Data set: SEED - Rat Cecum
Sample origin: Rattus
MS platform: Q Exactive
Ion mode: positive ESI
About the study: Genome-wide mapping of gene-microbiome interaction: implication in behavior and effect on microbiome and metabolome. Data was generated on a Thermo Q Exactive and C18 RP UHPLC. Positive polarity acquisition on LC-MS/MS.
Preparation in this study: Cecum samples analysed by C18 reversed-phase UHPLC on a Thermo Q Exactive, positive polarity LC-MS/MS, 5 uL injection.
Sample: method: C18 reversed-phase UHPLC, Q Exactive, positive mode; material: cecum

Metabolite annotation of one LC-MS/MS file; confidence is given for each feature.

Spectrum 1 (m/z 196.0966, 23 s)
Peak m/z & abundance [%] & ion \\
55.0547 & 30 & C4H7+ \\
59.0495 & 5 & C3H7O+ \\
83.0492 & 14 & C5H7O+ \\
96.0443 & 100 & C5H6NO+ \\
97.0476 & 3 &  \\
101.0596 & 63 & C5H9O2+ \\
110.0602 & 3 &  \\
154.9416 & 3 &  \\
172.9520 & 6 &  \\
196.0964 & 72 & C10H14NO3+ (precursor) \\
Annotation: Ion formula C10H14NO3+; adduct and structure open.
Structure candidates for C10H13NO3 [M+H]+, most likely first: 0.07 5-(4-oxo-1-pyridinyl)pentanoic acid, O=C(O)CCCCn1ccc(=O)cc1 | 0.03 O=C([O-])CCCC[n+]1cccc(O)c1 (in silico) | 0.90 other

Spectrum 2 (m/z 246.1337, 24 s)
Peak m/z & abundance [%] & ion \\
86.0964 & 26 & C5H12N+ \\
87.0315 & 11 &  \\
131.0576 & 21 &  \\
146.0710 & 10 &  \\
182.1172 & 26 & C10H16NO2+ \\
200.1278 & 100 & C10H18NO3+ \\
210.1119 & 9 & C11H16NO3+ \\
218.1387 & 11 & C10H20NO4+ \\
228.1222 & 51 & C11H18NO4+ \\
246.1322 & 37 & C11H20NO5+ (precursor) \\
Annotation: Ion formula C11H20NO5+; adduct and structure open. Class: Carboxylic acids and derivatives.

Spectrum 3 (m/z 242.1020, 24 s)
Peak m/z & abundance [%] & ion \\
55.0547 & 7 & C4H7+ \\
84.0808 & 7 & C5H10N+ \\
101.0595 & 15 & C5H9O2+ \\
124.0392 & 20 & C6H6NO2+ \\
134.0960 & 8 & C9H12N+ \\
162.0911 & 16 & C10H12NO+ \\
206.0796 & 12 &  \\
224.0912 & 100 & C11H14NO4+ \\
225.0953 & 7 &  \\
242.1001 & 41 & C11H16NO5+ (precursor) \\
Annotation: C11H16NO5+; most likely C11H15NO5 as [M+H]+. No structure assigned.

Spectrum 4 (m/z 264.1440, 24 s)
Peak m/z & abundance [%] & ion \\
86.0964 & 29 & C5H12N+ \\
100.0214 & 22 &  \\
101.0597 & 37 & C5H9O2+ \\
118.0861 & 38 & C5H12NO2+ \\
146.0267 & 21 &  \\
200.1274 & 100 & C10H18NO3+ \\
218.1385 & 27 & C10H20NO4+ \\
228.1225 & 55 & C11H18NO4+ \\
246.1334 & 80 & C11H20NO5+ \\
264.1426 & 30 & C11H22NO6+ (precursor) \\
Annotation: C11H22NO6+; most likely C11H21NO6 as [M+H]+. No structure assigned. Class: Carboxylic acids and derivatives.
Structure candidates for C11H21NO6 [M+H]+, most likely first: 0.12 CC(C)C(NCC(=O)C(O)C(O)C(C)O)C(=O)O (in silico) | 0.88 other

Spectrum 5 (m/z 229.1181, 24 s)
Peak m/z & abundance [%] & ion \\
70.0653 & 9 & C4H8N+ \\
83.0602 & 6 & C4H7N2+ \\
100.0756 & 8 & C5H10NO+ \\
114.0662 & 5 &  \\
136.0752 & 5 & C8H10NO+ \\
154.0864 & 5 & C8H12NO2+ \\
182.1169 & 6 &  \\
183.1121 & 12 & C9H15N2O2+ \\
211.1067 & 10 & C10H15N2O3+ \\
229.1179 & 100 & C10H17N2O4+ (precursor) \\
Annotation: Ion formula C10H17N2O4+; adduct and structure open.
